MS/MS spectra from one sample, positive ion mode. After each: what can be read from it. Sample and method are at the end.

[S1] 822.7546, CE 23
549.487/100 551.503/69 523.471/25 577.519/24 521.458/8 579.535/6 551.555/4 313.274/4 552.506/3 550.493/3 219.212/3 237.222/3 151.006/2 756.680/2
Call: [M+NH4]+ of TG 48:1, C51H96O6 (rule-based lipid annotation). Only the total of carbons and double bonds is known. Observed at 12.0 min.
Peak formulas, by exact mass: 579.535: C37H71O4+ | 577.519: C37H69O4+ | 551.503: C35H67O4+ | 549.487: C35H65O4+ | 523.471: C33H63O4+

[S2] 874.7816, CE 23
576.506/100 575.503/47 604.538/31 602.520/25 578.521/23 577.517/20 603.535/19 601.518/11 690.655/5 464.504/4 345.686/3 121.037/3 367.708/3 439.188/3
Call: Unknown. Observed at 11.9 min.

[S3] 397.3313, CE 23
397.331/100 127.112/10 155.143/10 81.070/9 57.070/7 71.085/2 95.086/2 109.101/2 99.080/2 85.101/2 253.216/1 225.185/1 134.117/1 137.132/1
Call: The ion is C24H45O4+. Likely class: Fatty Acyls. May be an in-source fragment. Estimated probability 0.99. Observed at 12.2 min.
Peak formulas, by exact mass: 397.331: C24H45O4+ (precursor) | 253.216: C16H29O2+ | 225.185: C14H25O2+ | 155.143: C10H19O+ | 137.132: C10H17+ | 127.112: C8H15O+ | 109.101: C8H13+ | 99.080: C6H11O+ | 95.086: C7H11+ | 85.101: C6H13+ | 81.070: C6H9+ | 71.085: C5H11+ | 57.070: C4H9+

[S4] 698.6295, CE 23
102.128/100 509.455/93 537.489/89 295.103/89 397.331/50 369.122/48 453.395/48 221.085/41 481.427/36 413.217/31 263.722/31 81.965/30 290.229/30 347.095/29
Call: The ion is C42H84NO6+. Likely class: Glycerolipids. Estimated probability 0.99. Observed at 12.4 min.
Peak formulas, by exact mass: 537.489: C34H65O4+ | 509.455: C32H61O4+ | 453.395: C28H53O4+ | 397.331: C24H45O4+

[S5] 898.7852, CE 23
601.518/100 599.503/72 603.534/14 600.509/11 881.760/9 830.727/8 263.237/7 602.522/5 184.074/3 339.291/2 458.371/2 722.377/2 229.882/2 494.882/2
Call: Lipid: TG 54:5 (C57H100O6, [M+NH4]+). Observed at 12.2 min.
Peak formulas, by exact mass: 881.760: C57H101O6+ (NH3 lost) | 603.534: C39H71O4+ | 601.518: C39H69O4+ | 599.503: C39H67O4+ | 263.237: C18H31O+

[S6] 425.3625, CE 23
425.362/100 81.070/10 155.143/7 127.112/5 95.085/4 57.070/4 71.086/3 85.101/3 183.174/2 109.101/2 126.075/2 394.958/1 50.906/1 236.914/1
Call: The ion is C26H49O4+. May be an in-source fragment. Estimated probability 1.00. Observed at 12.0 min.
Peak formulas, by exact mass: 425.362: C26H49O4+ (precursor) | 183.174: C12H23O+ | 155.143: C10H19O+ | 127.112: C8H15O+ | 109.101: C8H13+ | 95.085: C7H11+ | 85.101: C6H13+ | 81.070: C6H9+ | 71.086: C5H11+ | 57.070: C4H9+

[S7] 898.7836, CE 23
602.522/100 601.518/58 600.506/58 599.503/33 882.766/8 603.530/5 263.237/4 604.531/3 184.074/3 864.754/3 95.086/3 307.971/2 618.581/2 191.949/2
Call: Lipid: TG 54:5 (C57H100O6, [M+NH4]+). Observed at 11.7 min.
Peak formulas, by exact mass: 601.518: C39H69O4+ | 599.503: C39H67O4+ | 263.237: C18H31O+

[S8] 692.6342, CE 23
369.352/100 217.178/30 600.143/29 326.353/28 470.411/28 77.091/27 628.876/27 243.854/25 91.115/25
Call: [M+NH4]+ of CE 20:3, C47H78O2 (rule-based lipid annotation). Double-bond position and branching are not determined. Observed at 12.0 min.
Peak formulas, by exact mass: 470.411: C32H54O2+• | 369.352: C27H45+

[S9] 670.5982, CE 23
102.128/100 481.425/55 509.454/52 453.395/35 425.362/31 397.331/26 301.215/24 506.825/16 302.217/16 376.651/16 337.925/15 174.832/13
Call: The ion is C40H80NO6+. Likely class: Glycerolipids. Estimated probability 0.99. Observed at 11.7 min.
Peak formulas, by exact mass: 481.425: C30H57O4+ | 453.395: C28H53O4+ | 425.362: C26H49O4+ | 397.331: C24H45O4+

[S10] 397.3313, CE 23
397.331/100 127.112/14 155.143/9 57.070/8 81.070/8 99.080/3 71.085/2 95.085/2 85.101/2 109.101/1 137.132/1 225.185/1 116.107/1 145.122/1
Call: The ion is C24H45O4+. Likely class: Fatty Acyls. May be an in-source fragment. Estimated probability 0.99. Observed at 12.1 min.
Peak formulas, by exact mass: 397.331: C24H45O4+ (precursor) | 225.185: C14H25O2+ | 155.143: C10H19O+ | 145.122: C8H17O2+ | 137.132: C10H17+ | 127.112: C8H15O+ | 109.101: C8H13+ | 99.080: C6H11O+ | 95.085: C7H11+ | 85.101: C6H13+ | 81.070: C6H9+ | 71.085: C5H11+ | 57.070: C4H9+

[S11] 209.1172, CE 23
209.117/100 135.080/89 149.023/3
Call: The ion is C12H17O3+. Estimated probability 0.99. Observed at 11.9 min.
Peak formulas, by exact mass: 209.117: C12H17O3+ (precursor) | 135.080: C9H11O+ (C3H6O2 lost)

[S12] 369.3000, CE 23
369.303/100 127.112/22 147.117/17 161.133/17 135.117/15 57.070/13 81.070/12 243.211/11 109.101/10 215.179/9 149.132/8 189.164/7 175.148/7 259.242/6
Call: The ion is C22H41O4+. May be an in-source fragment. Estimated probability 0.95. Observed at 11.8 min.
Peak formulas, by exact mass: 369.303: C22H41O4+ (precursor) | 259.242: C19H31+ | 189.164: C14H21+ | 175.148: C13H19+ | 161.133: C12H17+ | 149.132: C11H17+ | 147.117: C11H15+ | 135.117: C10H15+ | 127.112: C8H15O+ | 109.101: C8H13+ | 81.070: C6H9+ | 57.070: C4H9+

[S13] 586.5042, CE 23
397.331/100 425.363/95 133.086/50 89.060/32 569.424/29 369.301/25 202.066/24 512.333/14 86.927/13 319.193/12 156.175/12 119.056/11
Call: Tentative composition C34H68NO6+. Observed at 11.8 min.
Peak formulas, by exact mass: 425.363: C26H49O4+ | 397.331: C24H45O4+ | 156.175: C10H22N+

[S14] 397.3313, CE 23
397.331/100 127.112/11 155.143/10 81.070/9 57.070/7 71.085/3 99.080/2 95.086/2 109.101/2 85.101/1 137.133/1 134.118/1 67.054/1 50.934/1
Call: The ion is C24H45O4+. Likely class: Fatty Acyls. May be an in-source fragment. Estimated probability 0.99. Observed at 11.9 min.
Peak formulas, by exact mass: 397.331: C24H45O4+ (precursor) | 155.143: C10H19O+ | 137.133: C10H17+ | 127.112: C8H15O+ | 109.101: C8H13+ | 99.080: C6H11O+ | 95.086: C7H11+ | 85.101: C6H13+ | 81.070: C6H9+ | 71.085: C5H11+ | 67.054: C5H7+ | 57.070: C4H9+

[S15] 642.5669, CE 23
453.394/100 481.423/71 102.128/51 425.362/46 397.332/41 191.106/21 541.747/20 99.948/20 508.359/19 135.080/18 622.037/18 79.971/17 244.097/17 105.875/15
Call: The ion is C38H76NO6+. Likely class: Glycerolipids. Estimated probability 1.00. Observed at 12.2 min.
Peak formulas, by exact mass: 453.394: C28H53O4+ | 425.362: C26H49O4+ | 397.332: C24H45O4+ | 191.106: C12H15O2+ | 135.080: C9H11O+

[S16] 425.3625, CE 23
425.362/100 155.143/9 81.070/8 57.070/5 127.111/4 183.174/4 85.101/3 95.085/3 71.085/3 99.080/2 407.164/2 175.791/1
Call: The ion is C26H49O4+. May be an in-source fragment. Estimated probability 1.00. Observed at 12.2 min.
Peak formulas, by exact mass: 425.362: C26H49O4+ (precursor) | 183.174: C12H23O+ | 155.143: C10H19O+ | 127.111: C8H15O+ | 99.080: C6H11O+ | 95.085: C7H11+ | 85.101: C6H13+ | 81.070: C6H9+ | 71.085: C5H11+ | 57.070: C4H9+

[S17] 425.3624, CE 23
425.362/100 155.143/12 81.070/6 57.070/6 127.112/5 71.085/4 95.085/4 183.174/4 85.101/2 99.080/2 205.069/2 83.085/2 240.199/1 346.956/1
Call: The ion is C26H49O4+. May be an in-source fragment. Estimated probability 1.00. Observed at 11.8 min.
Peak formulas, by exact mass: 425.362: C26H49O4+ (precursor) | 183.174: C12H23O+ | 155.143: C10H19O+ | 127.112: C8H15O+ | 99.080: C6H11O+ | 95.085: C7H11+ | 85.101: C6H13+ | 83.085: C6H11+ | 81.070: C6H9+ | 71.085: C5H11+ | 57.070: C4H9+

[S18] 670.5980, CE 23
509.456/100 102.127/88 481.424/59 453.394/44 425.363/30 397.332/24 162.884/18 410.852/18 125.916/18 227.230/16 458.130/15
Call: The ion is C40H80NO6+. Estimated probability 0.99. Observed at 11.9 min.
Peak formulas, by exact mass: 509.456: C32H61O4+ | 481.424: C30H57O4+ | 453.394: C28H53O4+ | 425.363: C26H49O4+ | 397.332: C24H45O4+

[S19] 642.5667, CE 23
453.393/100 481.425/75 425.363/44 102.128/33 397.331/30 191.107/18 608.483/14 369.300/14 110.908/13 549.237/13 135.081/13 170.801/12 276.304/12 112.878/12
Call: The ion is C38H76NO6+. Likely class: Glycerolipids. Estimated probability 1.00. Observed at 12.0 min.
Peak formulas, by exact mass: 481.425: C30H57O4+ | 453.393: C28H53O4+ | 425.363: C26H49O4+ | 397.331: C24H45O4+ | 369.300: C22H41O4+ | 191.107: C12H15O2+ | 135.081: C9H11O+

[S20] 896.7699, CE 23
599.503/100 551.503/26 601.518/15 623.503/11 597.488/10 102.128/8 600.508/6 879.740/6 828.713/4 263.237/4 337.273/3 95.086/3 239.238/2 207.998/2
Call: Level 3: TG 54:6 | C57H98O6 | [M+NH4]+. Observed at 11.9 min.
Peak formulas, by exact mass: 623.503: C41H67O4+ | 601.518: C39H69O4+ | 599.503: C39H67O4+ | 597.488: C39H65O4+ | 551.503: C35H67O4+ | 102.128: C6H16N+

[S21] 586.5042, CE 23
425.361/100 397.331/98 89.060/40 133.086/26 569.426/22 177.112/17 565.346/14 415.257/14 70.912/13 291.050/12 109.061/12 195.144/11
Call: Tentative composition C34H68NO6+. Observed at 12.0 min.
Peak formulas, by exact mass: 425.361: C26H49O4+ | 397.331: C24H45O4+

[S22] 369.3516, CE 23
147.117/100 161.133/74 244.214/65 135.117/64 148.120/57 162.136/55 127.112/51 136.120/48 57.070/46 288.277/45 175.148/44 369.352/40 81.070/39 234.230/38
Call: The ion is C27H45+. May be an in-source fragment. Estimated probability 0.98. Observed at 11.8 min.
Peak formulas, by exact mass: 369.352: C27H45+ (precursor) | 175.148: C13H19+ | 161.133: C12H17+ | 147.117: C11H15+ | 135.117: C10H15+ | 81.070: C6H9+ | 57.070: C4H9+

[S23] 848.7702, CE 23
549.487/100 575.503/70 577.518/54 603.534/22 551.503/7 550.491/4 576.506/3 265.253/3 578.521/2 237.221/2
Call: Level 3: TG 50:2 | C53H98O6 | [M+NH4]+. Observed at 11.9 min.
Peak formulas, by exact mass: 603.534: C39H71O4+ | 577.518: C37H69O4+ | 575.503: C37H67O4+ | 551.503: C35H67O4+ | 549.487: C35H65O4+

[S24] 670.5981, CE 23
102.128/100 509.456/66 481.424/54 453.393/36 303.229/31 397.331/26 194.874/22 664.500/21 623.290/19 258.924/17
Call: The ion is C40H80NO6+. Likely class: Glycerolipids. Estimated probability 0.99. Observed at 12.1 min.
Peak formulas, by exact mass: 509.456: C32H61O4+ | 481.424: C30H57O4+ | 453.393: C28H53O4+ | 397.331: C24H45O4+

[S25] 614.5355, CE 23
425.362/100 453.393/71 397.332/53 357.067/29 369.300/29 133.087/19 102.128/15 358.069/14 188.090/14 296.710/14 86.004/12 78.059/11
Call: C36H72NO6+; most likely C36H68O6 as [M+NH4]+. No structure assigned. Likely class: Glycerolipids. Estimated probability 0.97. Observed at 11.7 min.
Peak formulas, by exact mass: 453.393: C28H53O4+ | 425.362: C26H49O4+ | 397.332: C24H45O4+ | 369.300: C22H41O4+

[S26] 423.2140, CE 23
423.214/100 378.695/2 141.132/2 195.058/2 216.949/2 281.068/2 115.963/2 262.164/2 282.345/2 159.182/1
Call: No annotation. Observed at 12.3 min.

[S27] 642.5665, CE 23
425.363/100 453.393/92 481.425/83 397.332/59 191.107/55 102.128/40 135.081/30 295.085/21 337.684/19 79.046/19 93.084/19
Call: The ion is C38H76NO6+. Likely class: Glycerolipids. Estimated probability 1.00. Observed at 12.4 min.
Peak formulas, by exact mass: 481.425: C30H57O4+ | 453.393: C28H53O4+ | 425.363: C26H49O4+ | 397.332: C24H45O4+ | 191.107: C12H15O2+ | 135.081: C9H11O+

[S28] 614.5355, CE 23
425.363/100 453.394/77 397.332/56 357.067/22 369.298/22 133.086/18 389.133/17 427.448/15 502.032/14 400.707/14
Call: C36H72NO6+; most likely C36H68O6 as [M+NH4]+. No structure assigned. Estimated probability 0.98. Observed at 12.1 min.
Peak formulas, by exact mass: 453.394: C28H53O4+ | 425.363: C26H49O4+ | 397.332: C24H45O4+

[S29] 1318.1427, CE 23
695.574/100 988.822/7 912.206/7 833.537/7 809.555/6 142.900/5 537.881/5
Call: Unassigned. Observed at 11.9 min.

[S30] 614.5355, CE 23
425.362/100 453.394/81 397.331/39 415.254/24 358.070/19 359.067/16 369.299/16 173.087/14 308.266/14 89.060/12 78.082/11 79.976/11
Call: C36H72NO6+; most likely C36H68O6 as [M+NH4]+. No structure assigned. Likely class: Glycerolipids. Estimated probability 0.96. Observed at 12.3 min.
Peak formulas, by exact mass: 453.394: C28H53O4+ | 425.362: C26H49O4+ | 397.331: C24H45O4+

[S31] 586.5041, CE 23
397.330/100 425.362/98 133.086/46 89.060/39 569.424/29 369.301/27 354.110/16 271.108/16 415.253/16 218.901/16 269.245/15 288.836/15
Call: Tentative composition C34H68NO6+. Observed at 12.2 min.
Peak formulas, by exact mass: 425.362: C26H49O4+ | 397.330: C24H45O4+ | 369.301: C22H41O4+

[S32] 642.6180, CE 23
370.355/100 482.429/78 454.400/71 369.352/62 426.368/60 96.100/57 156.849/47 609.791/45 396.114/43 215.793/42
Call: Lipid: CE 16:0 (C43H76O2, [M+NH4]+). Branching and the place of the chain on the backbone are not determined. Observed at 12.3 min.
Peak formulas, by exact mass: 369.352: C27H45+

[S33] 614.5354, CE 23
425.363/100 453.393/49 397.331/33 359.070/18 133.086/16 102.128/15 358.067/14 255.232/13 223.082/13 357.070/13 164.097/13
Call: C36H72NO6+; most likely C36H68O6 as [M+NH4]+. No structure assigned. Likely class: Glycerolipids. Estimated probability 0.96. Observed at 11.9 min.
Peak formulas, by exact mass: 453.393: C28H53O4+ | 425.363: C26H49O4+ | 397.331: C24H45O4+ | 255.232: C16H31O2+

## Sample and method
Sample origin: Homo sapiens
MS platform: Thermo Orbitrap Exploris 240
Treatment: HCMV infection (TB40/E-GFP)
Strain: HFF-hTERT fibroblasts
Material: cultured fibroblast cells
Time: 72 hours post infection
Project: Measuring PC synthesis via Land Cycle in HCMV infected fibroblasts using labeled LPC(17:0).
